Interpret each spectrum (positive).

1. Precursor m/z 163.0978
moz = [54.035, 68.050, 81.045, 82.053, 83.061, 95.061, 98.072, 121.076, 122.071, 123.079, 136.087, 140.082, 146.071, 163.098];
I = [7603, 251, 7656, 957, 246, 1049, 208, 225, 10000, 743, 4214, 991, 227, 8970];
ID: Ion formula C8H11N4+; adduct and structure open. Confidence 1.00. Eluted at 806 s.
Annotated peaks: m/z 54.035 C3H4N+ | m/z 81.045 C4H5N2+ (C4H6N2 lost) | m/z 95.061 C5H7N2+ (C3H4N2 lost) | m/z 122.071 C6H8N3+ (C2H3N lost) | m/z 136.087 C7H10N3+ (HCN lost) | m/z 163.098 precursor

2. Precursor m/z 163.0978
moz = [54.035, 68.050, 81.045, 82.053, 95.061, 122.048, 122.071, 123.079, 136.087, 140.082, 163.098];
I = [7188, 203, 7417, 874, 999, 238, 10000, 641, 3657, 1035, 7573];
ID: Ion formula C8H11N4+; adduct and structure open. Confidence 1.00. Eluted at 828 s.
Annotated peaks: m/z 54.035 C3H4N+ | m/z 81.045 C4H5N2+ (C4H6N2 lost) | m/z 95.061 C5H7N2+ (C3H4N2 lost) | m/z 122.071 C6H8N3+ (C2H3N lost) | m/z 136.087 C7H10N3+ (HCN lost) | m/z 163.098 precursor

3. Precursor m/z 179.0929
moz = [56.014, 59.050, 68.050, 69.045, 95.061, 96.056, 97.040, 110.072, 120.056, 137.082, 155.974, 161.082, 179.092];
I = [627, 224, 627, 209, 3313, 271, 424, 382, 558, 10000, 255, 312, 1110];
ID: Ion formula C8H11N4O+; adduct and structure open. Confidence 1.00. Eluted at 849 s.
Annotated peaks: m/z 56.014 C2H2NO+ | m/z 68.050 C4H6N+ | m/z 95.061 C5H7N2+ (C3H4N2O lost) | m/z 97.040 C4H5N2O+ (C4H6N2 lost) | m/z 120.056 C6H6N3+ (C2H5NO lost) | m/z 137.082 C6H9N4+ (C2H2O lost) | m/z 179.092 precursor

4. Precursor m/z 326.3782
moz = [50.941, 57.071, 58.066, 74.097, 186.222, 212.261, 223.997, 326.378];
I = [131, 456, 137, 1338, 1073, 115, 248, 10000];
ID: Ion formula C22H48N+; adduct and structure open. Likely class: Organonitrogen compounds. Confidence 0.99. Eluted at 822 s.
Annotated peaks: m/z 57.071 C4H9+ | m/z 58.066 C3H8N+ | m/z 74.097 C4H12N+ | m/z 186.222 C12H28N+ | m/z 326.378 precursor

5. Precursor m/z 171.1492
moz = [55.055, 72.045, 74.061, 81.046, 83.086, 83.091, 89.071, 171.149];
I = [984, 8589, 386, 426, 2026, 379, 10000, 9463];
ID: C9H19N2O+; most likely C9H18N2O as [M+H]+. No structure assigned. Confidence 0.90. Eluted at 808 s.
Annotated peaks: m/z 55.055 C4H7+ | m/z 72.045 C3H6NO+ (C6H13N lost) | m/z 81.046 C4H5N2+ (C5H14O lost) | m/z 83.086 C6H11+ (C3H8N2O lost) | m/z 89.071 C3H9N2O+ (C6H10 lost) | m/z 171.149 precursor
Ranked candidates for C9H18N2O [M+H]+: 3-Cyclohexyl-1,1-dimethylurea, CN(C)C(=O)NC1CCCCC1: 14% | none of these: 86%

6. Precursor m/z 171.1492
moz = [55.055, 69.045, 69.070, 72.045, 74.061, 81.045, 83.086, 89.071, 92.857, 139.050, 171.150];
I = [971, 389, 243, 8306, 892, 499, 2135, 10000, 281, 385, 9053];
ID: C9H19N2O+; most likely C9H18N2O as [M+H]+. No structure assigned. Confidence 0.89. Eluted at 823 s.
Annotated peaks: m/z 55.055 C4H7+ | m/z 72.045 C3H6NO+ (C6H13N lost) | m/z 74.061 C3H8NO+ (C6H11N lost) | m/z 81.045 C4H5N2+ (C5H14O lost) | m/z 83.086 C6H11+ (C3H8N2O lost) | m/z 89.071 C3H9N2O+ (C6H10 lost) | m/z 171.150 precursor
Ranked candidates for C9H18N2O [M+H]+: 3-Cyclohexyl-1,1-dimethylurea, CN(C)C(=O)NC1CCCCC1: 14% | none of these: 86%

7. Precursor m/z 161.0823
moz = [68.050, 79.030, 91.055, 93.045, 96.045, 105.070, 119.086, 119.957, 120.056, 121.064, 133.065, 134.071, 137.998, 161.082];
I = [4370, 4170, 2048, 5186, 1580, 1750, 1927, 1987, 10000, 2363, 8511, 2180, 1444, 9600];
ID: Ion formula C8H9N4+; adduct and structure open. Confidence 1.00. Eluted at 845 s.
Annotated peaks: m/z 68.050 C4H6N+ (C4H3N3 lost) | m/z 79.030 C4H3N2+ (C4H6N2 lost) | m/z 93.045 C5H5N2+ (C3H4N2 lost) | m/z 120.056 C6H6N3+ (C2H3N lost) | m/z 121.064 C6H7N3+• | m/z 133.065 C7H7N3+• | m/z 134.071 C7H8N3+ (HCN lost) | m/z 161.082 precursor

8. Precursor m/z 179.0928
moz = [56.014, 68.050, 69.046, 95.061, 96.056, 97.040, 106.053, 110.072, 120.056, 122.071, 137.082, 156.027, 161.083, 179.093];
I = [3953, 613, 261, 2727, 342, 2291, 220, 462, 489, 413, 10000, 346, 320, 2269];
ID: Ion formula C8H11N4O+; adduct and structure open. Likely class: Azoles. Confidence 1.00. Eluted at 822 s.
Annotated peaks: m/z 56.014 C2H2NO+ | m/z 68.050 C4H6N+ | m/z 95.061 C5H7N2+ (C3H4N2O lost) | m/z 97.040 C4H5N2O+ (C4H6N2 lost) | m/z 110.072 C5H8N3+ (C3H3NO lost) | m/z 120.056 C6H6N3+ (C2H5NO lost) | m/z 122.071 C6H8N3+ (C2H3NO lost) | m/z 137.082 C6H9N4+ (C2H2O lost) | m/z 179.093 precursor

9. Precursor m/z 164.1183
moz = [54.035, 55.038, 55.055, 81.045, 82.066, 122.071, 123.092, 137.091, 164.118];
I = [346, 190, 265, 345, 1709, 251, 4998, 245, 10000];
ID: Ion formula C9H14N3+; adduct and structure open. Confidence 1.00. Eluted at 800 s.
Annotated peaks: m/z 54.035 C3H4N+ | m/z 55.055 C4H7+ | m/z 81.045 C4H5N2+ (C5H9N lost) | m/z 82.066 C5H8N+ (C4H6N2 lost) | m/z 122.071 C6H8N3+ (C3H6 lost) | m/z 123.092 C7H11N2+ (C2H3N lost) | m/z 164.118 precursor

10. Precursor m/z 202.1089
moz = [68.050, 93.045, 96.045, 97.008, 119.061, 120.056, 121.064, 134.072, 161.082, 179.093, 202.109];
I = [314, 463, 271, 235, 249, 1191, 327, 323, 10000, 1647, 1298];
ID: Ion formula C10H12N5+; adduct and structure open. Confidence 0.99. Eluted at 844 s.
Annotated peaks: m/z 93.045 C5H5N2+ | m/z 120.056 C6H6N3+ (C4H6N2 lost) | m/z 161.082 C8H9N4+ (C2H3N lost) | m/z 202.109 precursor

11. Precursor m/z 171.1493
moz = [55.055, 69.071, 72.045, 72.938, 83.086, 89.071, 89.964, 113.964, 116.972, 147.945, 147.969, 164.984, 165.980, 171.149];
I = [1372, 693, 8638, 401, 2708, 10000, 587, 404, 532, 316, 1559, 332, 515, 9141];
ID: C9H19N2O+; most likely C9H18N2O as [M+H]+. No structure assigned. Confidence 0.96. Eluted at 855 s.
Annotated peaks: m/z 55.055 C4H7+ | m/z 69.071 C5H9+ | m/z 72.045 C3H6NO+ (C6H13N lost) | m/z 83.086 C6H11+ (C3H8N2O lost) | m/z 89.071 C3H9N2O+ (C6H10 lost) | m/z 171.149 precursor
Ranked candidates for C9H18N2O [M+H]+: 3-Cyclohexyl-1,1-dimethylurea, CN(C)C(=O)NC1CCCCC1: 48% | none of these: 52%

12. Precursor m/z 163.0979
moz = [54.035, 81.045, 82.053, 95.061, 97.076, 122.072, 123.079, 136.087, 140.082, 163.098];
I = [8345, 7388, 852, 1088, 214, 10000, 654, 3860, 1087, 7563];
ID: Ion formula C8H11N4+; adduct and structure open. Confidence 1.00. Eluted at 811 s.
Annotated peaks: m/z 54.035 C3H4N+ | m/z 81.045 C4H5N2+ (C4H6N2 lost) | m/z 95.061 C5H7N2+ (C3H4N2 lost) | m/z 122.072 C6H8N3+ (C2H3N lost) | m/z 136.087 C7H10N3+ (HCN lost) | m/z 163.098 precursor

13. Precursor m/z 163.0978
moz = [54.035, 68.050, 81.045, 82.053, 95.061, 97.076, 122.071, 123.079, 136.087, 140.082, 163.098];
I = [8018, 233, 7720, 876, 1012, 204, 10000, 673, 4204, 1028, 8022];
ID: Ion formula C8H11N4+; adduct and structure open. Confidence 1.00. Eluted at 800 s.
Annotated peaks: m/z 54.035 C3H4N+ | m/z 81.045 C4H5N2+ (C4H6N2 lost) | m/z 95.061 C5H7N2+ (C3H4N2 lost) | m/z 122.071 C6H8N3+ (C2H3N lost) | m/z 136.087 C7H10N3+ (HCN lost) | m/z 163.098 precursor

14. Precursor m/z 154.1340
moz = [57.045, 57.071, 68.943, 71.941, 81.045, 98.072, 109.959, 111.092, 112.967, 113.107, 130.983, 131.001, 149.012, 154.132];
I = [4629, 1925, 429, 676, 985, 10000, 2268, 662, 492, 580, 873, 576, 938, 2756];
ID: C8H16N3+; most likely C8H15N3 as [M+H]+. No structure assigned. Confidence 0.90. Eluted at 849 s.
Annotated peaks: m/z 57.045 C2H5N2+ (C6H11N lost) | m/z 57.071 C4H9+ (C4H7N3 lost) | m/z 81.045 C4H5N2+ (C4H11N lost) | m/z 98.072 C4H8N3+ (C4H8 lost) | m/z 111.092 C6H11N2+ (C2H5N lost) | m/z 113.107 C6H13N2+ (C2H3N lost)

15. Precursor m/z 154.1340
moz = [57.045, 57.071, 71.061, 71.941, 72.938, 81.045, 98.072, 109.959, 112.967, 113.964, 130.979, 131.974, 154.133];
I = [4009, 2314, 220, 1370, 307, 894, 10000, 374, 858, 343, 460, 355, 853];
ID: C8H16N3+; most likely C8H15N3 as [M+H]+. No structure assigned. Confidence 0.92. Eluted at 843 s.
Annotated peaks: m/z 57.045 C2H5N2+ (C6H11N lost) | m/z 57.071 C4H9+ (C4H7N3 lost) | m/z 81.045 C4H5N2+ (C4H11N lost) | m/z 98.072 C4H8N3+ (C4H8 lost) | m/z 154.133 precursor

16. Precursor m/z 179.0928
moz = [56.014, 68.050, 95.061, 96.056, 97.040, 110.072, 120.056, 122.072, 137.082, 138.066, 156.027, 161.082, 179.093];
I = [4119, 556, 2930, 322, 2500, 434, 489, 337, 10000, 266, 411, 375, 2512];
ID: Ion formula probably C8H11N4O+. Confidence 0.80. Eluted at 816 s.
Annotated peaks: m/z 56.014 C2H2NO+ | m/z 68.050 C4H6N+ | m/z 95.061 C5H7N2+ (C3H4N2O lost) | m/z 97.040 C4H5N2O+ (C4H6N2 lost) | m/z 110.072 C5H8N3+ (C3H3NO lost) | m/z 120.056 C6H6N3+ (C2H5NO lost) | m/z 137.082 C6H9N4+ (C2H2O lost) | m/z 179.093 precursor

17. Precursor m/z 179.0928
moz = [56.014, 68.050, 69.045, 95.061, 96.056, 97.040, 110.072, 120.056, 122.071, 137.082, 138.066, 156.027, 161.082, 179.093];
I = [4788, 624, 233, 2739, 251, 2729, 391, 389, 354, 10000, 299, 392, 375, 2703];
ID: Ion formula C8H11N4O+; adduct and structure open. Likely class: Azoles. Confidence 1.00. Eluted at 828 s.
Annotated peaks: m/z 56.014 C2H2NO+ | m/z 68.050 C4H6N+ | m/z 95.061 C5H7N2+ (C3H4N2O lost) | m/z 97.040 C4H5N2O+ (C4H6N2 lost) | m/z 137.082 C6H9N4+ (C2H2O lost) | m/z 179.093 precursor

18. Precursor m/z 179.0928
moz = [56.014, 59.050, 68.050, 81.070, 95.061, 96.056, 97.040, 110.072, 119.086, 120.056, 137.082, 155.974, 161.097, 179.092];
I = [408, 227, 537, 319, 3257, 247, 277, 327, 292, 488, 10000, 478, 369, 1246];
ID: Ion formula C8H11N4O+; adduct and structure open. Confidence 1.00. Eluted at 855 s.
Annotated peaks: m/z 56.014 C2H2NO+ | m/z 68.050 C4H6N+ | m/z 95.061 C5H7N2+ (C3H4N2O lost) | m/z 120.056 C6H6N3+ (C2H5NO lost) | m/z 137.082 C6H9N4+ (C2H2O lost) | m/z 179.092 precursor

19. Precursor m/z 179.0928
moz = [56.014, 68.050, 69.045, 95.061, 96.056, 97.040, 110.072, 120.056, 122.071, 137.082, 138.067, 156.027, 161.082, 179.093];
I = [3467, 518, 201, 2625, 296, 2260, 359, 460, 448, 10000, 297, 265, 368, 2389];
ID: Ion formula probably C8H11N4O+. Confidence 0.80. Eluted at 805 s.
Annotated peaks: m/z 56.014 C2H2NO+ | m/z 68.050 C4H6N+ | m/z 95.061 C5H7N2+ (C3H4N2O lost) | m/z 97.040 C4H5N2O+ (C4H6N2 lost) | m/z 120.056 C6H6N3+ (C2H5NO lost) | m/z 122.071 C6H8N3+ (C2H3NO lost) | m/z 137.082 C6H9N4+ (C2H2O lost) | m/z 179.093 precursor

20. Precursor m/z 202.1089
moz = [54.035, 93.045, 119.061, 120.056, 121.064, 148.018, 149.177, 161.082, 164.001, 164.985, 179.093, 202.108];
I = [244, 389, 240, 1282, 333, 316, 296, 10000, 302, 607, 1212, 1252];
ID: Ion formula C10H12N5+; adduct and structure open. Confidence 1.00. Eluted at 850 s.
Annotated peaks: m/z 120.056 C6H6N3+ (C4H6N2 lost) | m/z 161.082 C8H9N4+ (C2H3N lost) | m/z 202.108 precursor

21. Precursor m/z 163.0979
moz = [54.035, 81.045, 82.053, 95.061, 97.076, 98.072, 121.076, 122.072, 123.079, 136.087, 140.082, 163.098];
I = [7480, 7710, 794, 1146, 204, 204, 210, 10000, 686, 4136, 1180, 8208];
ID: Ion formula C8H11N4+; adduct and structure open. Confidence 1.00. Eluted at 823 s.
Annotated peaks: m/z 54.035 C3H4N+ | m/z 81.045 C4H5N2+ (C4H6N2 lost) | m/z 95.061 C5H7N2+ (C3H4N2 lost) | m/z 122.072 C6H8N3+ (C2H3N lost) | m/z 136.087 C7H10N3+ (HCN lost) | m/z 163.098 precursor

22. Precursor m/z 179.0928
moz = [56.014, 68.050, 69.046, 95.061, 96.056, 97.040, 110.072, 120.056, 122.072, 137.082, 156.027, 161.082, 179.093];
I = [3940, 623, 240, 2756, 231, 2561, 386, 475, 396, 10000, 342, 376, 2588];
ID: Ion formula probably C8H11N4O+. Confidence 0.80. Eluted at 811 s.
Annotated peaks: m/z 56.014 C2H2NO+ | m/z 68.050 C4H6N+ | m/z 95.061 C5H7N2+ (C3H4N2O lost) | m/z 97.040 C4H5N2O+ (C4H6N2 lost) | m/z 120.056 C6H6N3+ (C2H5NO lost) | m/z 137.082 C6H9N4+ (C2H2O lost) | m/z 179.093 precursor

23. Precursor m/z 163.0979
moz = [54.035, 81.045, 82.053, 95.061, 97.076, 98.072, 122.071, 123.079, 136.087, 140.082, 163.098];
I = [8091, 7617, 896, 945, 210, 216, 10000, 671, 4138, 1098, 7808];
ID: Ion formula C8H11N4+; adduct and structure open. Confidence 1.00. Eluted at 817 s.
Annotated peaks: m/z 54.035 C3H4N+ | m/z 81.045 C4H5N2+ (C4H6N2 lost) | m/z 95.061 C5H7N2+ (C3H4N2 lost) | m/z 122.071 C6H8N3+ (C2H3N lost) | m/z 136.087 C7H10N3+ (HCN lost) | m/z 163.098 precursor

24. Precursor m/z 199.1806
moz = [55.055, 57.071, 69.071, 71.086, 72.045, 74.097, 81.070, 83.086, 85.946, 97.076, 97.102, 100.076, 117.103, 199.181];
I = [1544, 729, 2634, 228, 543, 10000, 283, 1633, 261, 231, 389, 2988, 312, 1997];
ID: Ion formula C11H23N2O+; adduct and structure open. Likely class: Organic carbonic acids and derivatives. May be an in-source fragment. Confidence 1.00. Eluted at 845 s.
Annotated peaks: m/z 55.055 C4H7+ | m/z 57.071 C4H9+ | m/z 69.071 C5H9+ | m/z 72.045 C3H6NO+ | m/z 74.097 C4H12N+ | m/z 83.086 C6H11+ | m/z 100.076 C5H10NO+ (C6H13N lost) | m/z 199.181 precursor

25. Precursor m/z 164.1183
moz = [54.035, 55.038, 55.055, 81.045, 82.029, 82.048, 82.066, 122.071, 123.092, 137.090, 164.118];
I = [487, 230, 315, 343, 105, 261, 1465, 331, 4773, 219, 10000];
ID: Ion formula C9H14N3+; adduct and structure open. Confidence 1.00. Eluted at 805 s.
Annotated peaks: m/z 54.035 C3H4N+ | m/z 55.055 C4H7+ | m/z 81.045 C4H5N2+ (C5H9N lost) | m/z 82.066 C5H8N+ (C4H6N2 lost) | m/z 122.071 C6H8N3+ (C3H6 lost) | m/z 123.092 C7H11N2+ (C2H3N lost) | m/z 164.118 precursor

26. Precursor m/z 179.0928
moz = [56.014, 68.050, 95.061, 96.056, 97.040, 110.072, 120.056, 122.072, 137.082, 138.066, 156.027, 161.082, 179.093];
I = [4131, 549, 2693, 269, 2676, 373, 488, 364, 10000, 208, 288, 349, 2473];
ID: Ion formula C8H11N4O+; adduct and structure open. Likely class: Azoles. Confidence 1.00. Eluted at 833 s.
Annotated peaks: m/z 56.014 C2H2NO+ | m/z 68.050 C4H6N+ | m/z 95.061 C5H7N2+ (C3H4N2O lost) | m/z 97.040 C4H5N2O+ (C4H6N2 lost) | m/z 120.056 C6H6N3+ (C2H5NO lost) | m/z 137.082 C6H9N4+ (C2H2O lost) | m/z 179.093 precursor

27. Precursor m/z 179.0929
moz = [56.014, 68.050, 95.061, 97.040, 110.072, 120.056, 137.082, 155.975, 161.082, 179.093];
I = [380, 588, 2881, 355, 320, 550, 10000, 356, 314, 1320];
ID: Ion formula C8H11N4O+; adduct and structure open. Confidence 1.00. Eluted at 844 s.
Annotated peaks: m/z 68.050 C4H6N+ | m/z 95.061 C5H7N2+ (C3H4N2O lost) | m/z 120.056 C6H6N3+ (C2H5NO lost) | m/z 137.082 C6H9N4+ (C2H2O lost) | m/z 179.093 precursor

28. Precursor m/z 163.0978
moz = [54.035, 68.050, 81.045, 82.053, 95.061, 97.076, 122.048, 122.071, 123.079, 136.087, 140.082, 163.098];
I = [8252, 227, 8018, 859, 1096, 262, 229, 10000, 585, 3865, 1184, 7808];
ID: Ion formula C8H11N4+; adduct and structure open. Confidence 1.00. Eluted at 834 s.
Annotated peaks: m/z 54.035 C3H4N+ | m/z 81.045 C4H5N2+ (C4H6N2 lost) | m/z 95.061 C5H7N2+ (C3H4N2 lost) | m/z 122.071 C6H8N3+ (C2H3N lost) | m/z 136.087 C7H10N3+ (HCN lost) | m/z 163.098 precursor

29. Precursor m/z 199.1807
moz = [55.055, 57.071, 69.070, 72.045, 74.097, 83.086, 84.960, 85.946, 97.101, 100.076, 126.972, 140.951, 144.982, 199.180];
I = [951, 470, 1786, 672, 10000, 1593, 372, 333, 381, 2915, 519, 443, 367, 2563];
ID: C11H23N2O+; most likely C11H22N2O as [M+H]+. No structure assigned. Likely class: Organic carbonic acids and derivatives. Confidence 0.94. Eluted at 850 s.
Annotated peaks: m/z 55.055 C4H7+ | m/z 57.071 C4H9+ | m/z 69.070 C5H9+ | m/z 72.045 C3H6NO+ | m/z 74.097 C4H12N+ | m/z 83.086 C6H11+ | m/z 100.076 C5H10NO+ (C6H13N lost) | m/z 199.180 precursor
Ranked candidates for C11H22N2O [M+H]+: 3-cyclohexyl-1,1-diethylurea, CCN(CC)C(=O)NC1CCCCC1: 20% | none of these: 80%

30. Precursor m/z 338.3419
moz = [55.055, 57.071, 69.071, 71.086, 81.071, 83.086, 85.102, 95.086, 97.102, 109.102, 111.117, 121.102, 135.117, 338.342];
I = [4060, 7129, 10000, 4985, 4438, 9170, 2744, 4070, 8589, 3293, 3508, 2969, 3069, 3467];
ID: C22H43NO, seen as [M+H]+: FA 22:1 amide. Belongs to fatty acid amide. Eluted at 852 s.
Annotated peaks: m/z 55.055 C4H7+ | m/z 57.071 C4H9+ | m/z 69.071 C5H9+ | m/z 71.086 C5H11+ | m/z 81.071 C6H9+ | m/z 83.086 C6H11+ | m/z 85.102 C6H13+ | m/z 95.086 C7H11+ | m/z 97.102 C7H13+ | m/z 109.102 C8H13+ | m/z 111.117 C8H15+ | m/z 121.102 C9H13+ | m/z 135.117 C10H15+ | m/z 338.342 precursor

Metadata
MS platform: Q Exactive HF
Study design: Exo-metabolomics of culture supernatant from iron oxidizing bacteria, compared with medium blanks. Supernatants were solid phase extracted and analysed by untargeted LC-MS/MS.
Run type: blank
Dataset: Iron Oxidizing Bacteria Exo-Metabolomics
